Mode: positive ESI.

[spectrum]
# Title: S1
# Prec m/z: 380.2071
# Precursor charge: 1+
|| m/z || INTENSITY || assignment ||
|| 86.0965 || 2 ||  ||
|| 107.0862 || 3 ||  ||
|| 123.0807 || 4 ||  ||
|| 151.0750 || 2 ||  ||
|| 163.0755 || 3 ||  ||
|| 163.1120 || 12 || C11H15O+ ||
|| 171.0816 || 3 ||  ||
|| 185.1333 || 3 ||  ||
|| 189.0911 || 49 || C12H13O2+ loss of C8H17NO4 ||
|| 189.1281 || 2 ||  ||
|| 203.1432 || 3 ||  ||
|| 213.1278 || 3 ||  ||
|| 231.1384 || 64 || C15H19O2+ loss of C5H11NO4 ||
|| 247.1323 || 4 || C15H19O3+ loss of C5H11NO3 ||
|| 257.1176 || 3 ||  ||
|| 261.1847 || 7 || C17H25O2+ loss of C3H5NO4 ||
|| 273.1851 || 100 || C18H25O2+ loss of C2H5NO4 ||
|| 275.1280 || 3 ||  ||
|| 289.1793 || 29 || C18H25O3+ loss of C2H5NO3 ||
|| 317.1751 || 64 || C19H25O4+ loss of CH5NO2 ||
|| 345.1697 || 11 || C20H25O5+ loss of H2O + NH3 ||
|| 363.1802 || 77 || C20H27O6+ loss of NH3 ||
C20H30NO6+; most likely C20H26O6 as [M+NH4]+. No structure assigned. (p = 0.99). Retention 3.8 min.

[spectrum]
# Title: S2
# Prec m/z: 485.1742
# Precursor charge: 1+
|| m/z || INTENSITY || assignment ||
|| 307.1200 || 1 ||  ||
|| 322.0893 || 1 ||  ||
|| 325.0769 || 2 ||  ||
|| 335.1153 || 1 ||  ||
|| 339.1299 || 1 ||  ||
|| 340.1006 || 11 || C19H18NO3S+ loss of C6H11NO3 ||
|| 349.1678 || 2 ||  ||
|| 350.0847 || 1 ||  ||
|| 353.0713 || 2 ||  ||
|| 353.1095 || 3 ||  ||
|| 354.1158 || 3 ||  ||
|| 354.1535 || 4 ||  ||
|| 364.1370 || 2 ||  ||
|| 366.1165 || 4 ||  ||
|| 367.0862 || 2 ||  ||
|| 367.1254 || 8 || C24H19N2S+ loss of CH10O6 ||
|| 368.0956 || 100 || C20H18NO4S+ loss of C5H11NO2 ||
|| 382.1476 || 47 || C22H24NO3S+ loss of C3H5NO3 ||
|| 392.1319 || 3 ||  ||
|| 410.1422 || 1 ||  ||
|| 428.1530 || 16 || C23H26NO5S+ loss of C2H3NO ||
|| 485.1746 || 37 || precursor ||
C25H29N2O6S+; most likely C25H28N2O6S as [M+H]+. No structure assigned. Likely class: Carboxylic acids and derivatives. (p = 0.98). Retention 4.8 min.

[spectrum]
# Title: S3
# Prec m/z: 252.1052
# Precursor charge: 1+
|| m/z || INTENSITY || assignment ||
|| 80.9478 || 1 ||  ||
|| 81.0699 || 1 ||  ||
|| 123.0677 || 1 ||  ||
|| 123.1170 || 1 ||  ||
|| 143.0940 || 1 ||  ||
|| 145.0497 || 1 ||  ||
|| 150.0906 || 1 ||  ||
|| 165.1140 || 1 ||  ||
|| 166.0325 || 2 || C8H8NOS+ loss of C5H10O ||
|| 176.0705 || 1 ||  ||
|| 177.0790 || 1 ||  ||
|| 192.0479 || 11 || C10H10NOS+ loss of C3H8O ||
|| 192.1015 || 1 ||  ||
|| 196.0784 || 1 || C10H14NOS+ loss of C3H4O ||
|| 202.1073 || 1 ||  ||
|| 209.0497 || 3 ||  ||
|| 210.0579 || 3 || C10H12NO2S+ loss of C3H6 ||
|| 219.0725 || 1 ||  ||
|| 234.0951 || 28 || C13H16NOS+ loss of H2O ||
|| 234.1466 || 1 ||  ||
|| 237.0826 || 1 ||  ||
|| 252.1052 || 100 || precursor ||
C13H18NO2S+; most likely C13H17NO2S as [M+H]+. No structure assigned. (p = 0.94). Retention 3.5 min.

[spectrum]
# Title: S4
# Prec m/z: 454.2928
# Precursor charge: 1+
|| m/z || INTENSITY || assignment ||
|| 81.0702 || 3 ||  ||
|| 85.1014 || 4 || C6H13+ ||
|| 95.0857 || 5 || C7H11+ ||
|| 105.0337 || 7 || C7H5O+ ||
|| 119.0858 || 33 || C9H11+ ||
|| 139.0758 || 15 || C8H11O2+ ||
|| 155.0108 || 4 || C3H8O5P+ ||
|| 271.1345 || 6 ||  ||
|| 282.2792 || 19 || C18H36NO+ loss of C3H9O6P ||
|| 292.1776 || 3 ||  ||
|| 313.2739 || 100 || C19H37O3+ loss of C2H8NO4P ||
|| 324.1309 || 4 ||  ||
|| 337.1813 || 4 ||  ||
|| 338.1841 || 13 ||  ||
|| 366.1802 || 7 ||  ||
|| 370.1352 || 3 ||  ||
|| 380.2314 || 3 ||  ||
|| 393.2407 || 4 ||  ||
|| 408.2282 || 3 ||  ||
|| 412.1835 || 12 ||  ||
|| 436.2184 || 3 ||  ||
|| 436.2771 || 2 ||  ||
LPE 16:0, C21H44NO7P, [M+H]+; lysophosphatidylethanolamine by its class-specific fragments. Retention 5.0 min.

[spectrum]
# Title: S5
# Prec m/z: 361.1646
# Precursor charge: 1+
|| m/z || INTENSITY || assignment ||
|| 83.0494 || 9 || C5H7O+ ||
|| 109.0649 || 33 || C7H9O+ ||
|| 111.0442 || 7 || C6H7O2+ ||
|| 113.0598 || 35 || C6H9O2+ ||
|| 139.0390 || 7 || C7H7O3+ ||
|| 153.0913 || 7 || C9H13O2+ ||
|| 161.0599 || 8 || C10H9O2+ ||
|| 179.0706 || 20 || C10H11O3+ loss of C10H14O3 ||
|| 181.0861 || 13 || C10H13O3+ loss of C10H12O3 ||
|| 191.1069 || 14 || C12H15O2+ loss of C8H10O4 ||
|| 205.0863 || 11 || C12H13O3+ loss of C8H12O3 ||
|| 219.1019 || 43 || C13H15O3+ loss of C7H10O3 ||
|| 221.1175 || 16 || C13H17O3+ loss of C7H8O3 ||
|| 231.1018 || 13 || C14H15O3+ loss of C6H10O3 ||
|| 233.0812 || 46 || C13H13O4+ loss of C7H12O2 ||
|| 235.0968 || 100 || C13H15O4+ loss of C7H10O2 ||
|| 247.0966 || 82 || C14H15O4+ loss of C6H10O2 ||
|| 249.1123 || 12 || C14H17O4+ loss of C6H8O2 ||
|| 273.1118 || 8 || C16H17O4+ loss of C4H8O2 ||
|| 315.1591 || 14 || C19H23O4+ loss of CH2O2 ||
|| 333.1688 || 8 || C19H25O5+ loss of CO ||
|| 361.1652 || 60 || precursor ||
Ion formula C20H25O6+; adduct and structure open. (p = 1.00). Retention 4.4 min.

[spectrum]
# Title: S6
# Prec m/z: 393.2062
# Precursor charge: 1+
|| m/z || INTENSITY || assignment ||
|| 81.0701 || 3 ||  ||
|| 95.0494 || 3 ||  ||
|| 95.0856 || 5 || C7H11+ ||
|| 104.9015 || 2 ||  ||
|| 105.0337 || 100 || C7H5O+ ||
|| 105.0706 || 3 ||  ||
|| 121.1011 || 3 ||  ||
|| 131.1181 || 5 ||  ||
|| 133.1015 || 2 ||  ||
|| 187.1497 || 3 ||  ||
|| 203.1073 || 11 || C13H15O2+ loss of C12H14O2 ||
|| 272.8709 || 3 ||  ||
|| 302.2393 || 2 ||  ||
|| 305.1547 || 3 ||  ||
|| 317.0140 || 2 ||  ||
|| 323.1639 || 13 || C21H23O3+ loss of C4H6O ||
|| 375.1984 || 11 ||  ||
|| 393.2022 || 14 || precursor ||
Best ion formula, uncertain: C25H29O4+. (p = 0.88). Retention 5.7 min.

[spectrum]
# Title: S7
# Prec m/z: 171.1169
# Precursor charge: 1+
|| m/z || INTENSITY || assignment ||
|| 83.0857 || 11 || C6H11+ loss of C7H4 ||
|| 84.0446 || 1 ||  ||
|| 86.0606 || 1 ||  ||
|| 88.9528 || 14 ||  ||
|| 89.0711 || 65 ||  ||
|| 90.9482 || 1 ||  ||
|| 98.0602 || 1 ||  ||
|| 100.1124 || 9 ||  ||
|| 106.9634 || 2 ||  ||
|| 124.9740 || 2 ||  ||
|| 125.0708 || 1 ||  ||
|| 126.0552 || 4 ||  ||
|| 128.0619 || 1 ||  ||
|| 129.0696 || 2 ||  ||
|| 129.1027 || 1 ||  ||
|| 141.0697 || 4 || C11H9+ loss of C2H6 ||
|| 143.0858 || 25 || C11H11+ loss of C2H4 ||
|| 147.9691 || 4 ||  ||
|| 155.0858 || 2 ||  ||
|| 156.0937 || 92 || C12H12+• ||
|| 165.9798 || 1 ||  ||
|| 171.1171 || 100 || precursor ||
Ion formula C13H15+; adduct and structure open. (p = 0.94). Retention 5.4 min.

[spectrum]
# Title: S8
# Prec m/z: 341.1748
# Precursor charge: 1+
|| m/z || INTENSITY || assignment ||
|| 202.1073 || 1 ||  ||
|| 215.0708 || 1 ||  ||
|| 229.0864 || 3 || C14H13O3+ loss of C7H12O ||
|| 270.1250 || 3 || C17H18O3+• ||
|| 271.1328 || 3 || C17H19O3+ loss of C4H6O ||
|| 283.1328 || 9 || C18H19O3+ loss of C3H6O ||
|| 298.1216 || 2 ||  ||
|| 298.1559 || 13 || C19H22O3+• ||
|| 299.1278 || 3 || C18H19O4+ loss of C3H6 ||
|| 299.1640 || 2 || C19H23O3+ loss of C2H2O ||
|| 311.1280 || 4 || C19H19O4+ loss of C2H6 ||
|| 313.1797 || 24 || C20H25O3+ loss of CO ||
|| 323.1656 || 1 || C21H23O3+ loss of H2O ||
|| 326.1514 || 6 || C20H22O4+• ||
|| 341.1753 || 100 || precursor ||
Ion formula C21H25O4+; adduct and structure open. (p = 1.00). Retention 3.7 min.

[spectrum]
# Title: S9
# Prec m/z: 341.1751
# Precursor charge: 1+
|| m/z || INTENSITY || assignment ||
|| 95.0857 || 3 || C7H11+ ||
|| 123.0806 || 2 || C8H11O+ ||
|| 229.0865 || 11 || C14H13O3+ loss of C7H12O ||
|| 231.1018 || 3 || C14H15O3+ loss of C7H10O ||
|| 245.1177 || 3 || C15H17O3+ loss of C6H8O ||
|| 253.1228 || 2 || C17H17O2+ loss of C4H8O2 ||
|| 257.0814 || 2 || C15H13O4+ loss of C6H12 ||
|| 263.0917 || 14 ||  ||
|| 270.1253 || 10 || C17H18O3+• ||
|| 271.1332 || 18 || C17H19O3+ loss of C4H6O ||
|| 281.1172 || 2 || C18H17O3+ loss of C3H8O ||
|| 283.1323 || 4 || C18H19O3+ loss of C3H6O ||
|| 295.1693 || 2 ||  ||
|| 297.1122 || 2 || C18H17O4+ loss of C3H8 ||
|| 298.1202 || 3 ||  ||
|| 299.1281 || 17 || C18H19O4+ loss of C3H6 ||
|| 309.1484 || 8 || C20H21O3+ loss of CH4O ||
|| 311.1280 || 4 || C19H19O4+ loss of C2H6 ||
|| 313.1799 || 43 || C20H25O3+ loss of CO ||
|| 323.1641 || 5 || C21H23O3+ loss of H2O ||
|| 326.1511 || 8 || C20H22O4+• ||
|| 341.1754 || 100 || precursor ||
Ion formula C21H25O4+; adduct and structure open. (p = 1.00). Retention 5.1 min.

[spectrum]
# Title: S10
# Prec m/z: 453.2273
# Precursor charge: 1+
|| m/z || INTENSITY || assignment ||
|| 202.1352 || 4 ||  ||
|| 205.0863 || 9 || C12H13O3+ ||
|| 230.1308 || 3 ||  ||
|| 253.1227 || 3 ||  ||
|| 267.1392 || 4 ||  ||
|| 282.1248 || 3 ||  ||
|| 283.1330 || 3 ||  ||
|| 295.1330 || 8 || C19H19O3+ loss of C8H14O3 ||
|| 307.1329 || 3 ||  ||
|| 323.1283 || 27 || C20H19O4+ loss of C7H14O2 ||
|| 337.1805 || 25 || C22H25O3+ loss of C5H8O3 ||
|| 347.1648 || 4 ||  ||
|| 349.1801 || 4 ||  ||
|| 350.1527 || 4 ||  ||
|| 365.1752 || 78 || C23H25O4+ loss of C4H8O2 ||
|| 366.1825 || 8 ||  ||
|| 367.1908 || 3 ||  ||
|| 395.1479 || 5 || C23H23O6+ loss of C4H10 ||
|| 407.2214 || 13 || C26H31O4+ loss of CH2O2 ||
|| 410.1744 || 3 ||  ||
|| 411.1808 || 100 || C24H27O6+ loss of C3H6 ||
|| 453.2278 || 25 || precursor ||
Ion formula C27H33O6+; adduct and structure open. (p = 0.98). Retention 4.9 min.

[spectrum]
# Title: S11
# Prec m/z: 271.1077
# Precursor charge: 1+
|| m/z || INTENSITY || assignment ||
|| 81.0700 || 3 || C6H9+ loss of C9H6N2O3 ||
|| 95.0852 || 2 ||  ||
|| 123.1159 || 3 ||  ||
|| 138.9691 || 1 ||  ||
|| 149.1274 || 1 ||  ||
|| 187.0871 || 2 ||  ||
|| 196.0767 || 1 ||  ||
|| 198.0907 || 6 || C13H12NO+ loss of C2H3NO2 ||
|| 226.0507 || 9 || C13H8NO3+ loss of C2H7N ||
|| 226.0857 || 6 || C14H12NO2+ loss of CH3NO ||
|| 236.0697 || 2 ||  ||
|| 243.1114 || 2 ||  ||
|| 244.0956 || 7 ||  ||
|| 254.0815 || 53 || C15H12NO3+ loss of NH3 ||
|| 271.1068 || 100 || precursor ||
Best ion formula, uncertain: C15H15N2O3+. (p = 0.87). Retention 3.4 min.

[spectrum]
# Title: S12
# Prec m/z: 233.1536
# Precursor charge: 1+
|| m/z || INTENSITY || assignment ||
|| 107.1183 || 1 ||  ||
|| 121.0648 || 11 || C8H9O+ loss of C7H12O ||
|| 149.0600 || 48 || C9H9O2+ loss of C6H12 ||
|| 158.0728 || 2 ||  ||
|| 163.1120 || 7 || C11H15O+ loss of C4H6O ||
|| 173.0966 || 7 || C12H13O+ loss of C3H8O ||
|| 175.1511 || 1 ||  ||
|| 191.1068 || 100 || C12H15O2+ loss of C3H6 ||
|| 201.1026 || 8 ||  ||
|| 233.1512 || 13 || precursor ||
Ion formula C15H21O2+; adduct and structure open. (p = 1.00). Retention 4.2 min.

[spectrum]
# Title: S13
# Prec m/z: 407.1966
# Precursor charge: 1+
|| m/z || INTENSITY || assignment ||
|| 120.0809 || 1 || C8H10N+ ||
|| 253.0979 || 2 || C15H13N2O2+ loss of C9H14O2 ||
|| 256.1208 || 2 || C15H16N2O2+• ||
|| 268.1205 || 5 || C16H16N2O2+• ||
|| 269.1287 || 5 || C16H17N2O2+ loss of C8H10O2 ||
|| 282.1355 || 2 || C17H18N2O2+• ||
|| 319.1450 || 3 || C20H19N2O2+ loss of C4H8O2 ||
|| 321.1195 || 3 ||  ||
|| 322.0945 || 4 || C18H14N2O4+• ||
|| 323.1023 || 3 || C18H15N2O4+ loss of C6H12 ||
|| 347.1397 || 11 || C21H19N2O3+ loss of C3H8O ||
|| 349.1180 || 8 || C20H17N2O4+ loss of C4H10 ||
|| 350.1266 || 9 || C20H18N2O4+• ||
|| 361.1928 || 3 || C23H25N2O2+ loss of CH2O2 ||
|| 364.1418 || 2 || C21H20N2O4+• ||
|| 365.1498 || 15 || C21H21N2O4+ loss of C3H6 ||
|| 365.1916 || 1 ||  ||
|| 377.1501 || 3 || C22H21N2O4+ loss of C2H6 ||
|| 379.2020 || 2 || C23H27N2O3+ loss of CO ||
|| 389.1872 || 4 || C24H25N2O3+ loss of H2O ||
|| 392.1722 || 3 || C23H24N2O4+• ||
|| 407.1967 || 100 || precursor ||
Ion formula C24H27N2O4+; adduct and structure open. (p = 0.98). Retention 3.4 min.

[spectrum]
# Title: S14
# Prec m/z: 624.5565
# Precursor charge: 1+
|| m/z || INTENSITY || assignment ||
|| 81.0700 || 21 || C6H9+ ||
|| 83.0857 || 36 || C6H11+ ||
|| 95.0856 || 25 || C7H11+ ||
|| 97.1013 || 48 || C7H13+ ||
|| 109.1012 || 15 || C8H13+ ||
|| 111.1171 || 24 || C8H15+ ||
|| 121.1012 || 13 || C9H13+ ||
|| 123.1166 || 13 || C9H15+ ||
|| 125.1324 || 17 || C9H17+ ||
|| 133.1012 || 14 || C10H13+ ||
|| 147.1168 || 13 || C11H15+ ||
|| 149.1327 || 17 || C11H17+ ||
|| 153.1275 || 12 || C10H17O+ ||
|| 161.1326 || 12 || C12H17+ ||
|| 165.1275 || 13 || C11H17O+ ||
|| 175.1484 || 12 || C13H19+ ||
|| 179.1435 || 13 || C12H19O+ ||
|| 193.1591 || 9 || C13H21O+ ||
|| 245.2266 || 54 || C18H29+ ||
|| 263.2372 || 100 || C18H31O+ ||
|| 281.2470 || 15 || C18H33O2+ ||
|| 299.2576 || 13 || C18H35O3+ ||
C38H74NO5+; most likely C38H70O5 as [M+NH4]+. No structure assigned. (p = 0.77). Retention 7.6 min.
Ranked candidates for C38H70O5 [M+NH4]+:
  CCCCCCC(O)CC=CCCCCCCCC(=O)OC(CC=CCCCCCCCC(=O)OCC)CCCCCC (in silico) (6%)
  12-(14-hydroxyicos-11-enoyloxy)octadec-9-enoic acid, CCCCCCC(O)CC=CCCCCCCCCCC(=O)OC(CC=CCCCCCCCC(=O)O)CCCCCC (6%)
  not listed (88%)

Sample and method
Organism: Homo sapiens
MS platform: Q Exactive
Study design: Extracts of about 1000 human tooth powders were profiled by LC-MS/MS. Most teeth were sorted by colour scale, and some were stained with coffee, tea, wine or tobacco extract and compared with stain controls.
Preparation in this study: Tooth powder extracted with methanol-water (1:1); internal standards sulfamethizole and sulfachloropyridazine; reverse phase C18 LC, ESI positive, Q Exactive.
This injection: clinical group: no disease reported; extract: methanol-water (1:1); material: tooth powder; method: C18 reverse phase, ESI positive, Q Exactive
Study: phase2 1000 teeth
Tags: Teeth, Stains
Accession: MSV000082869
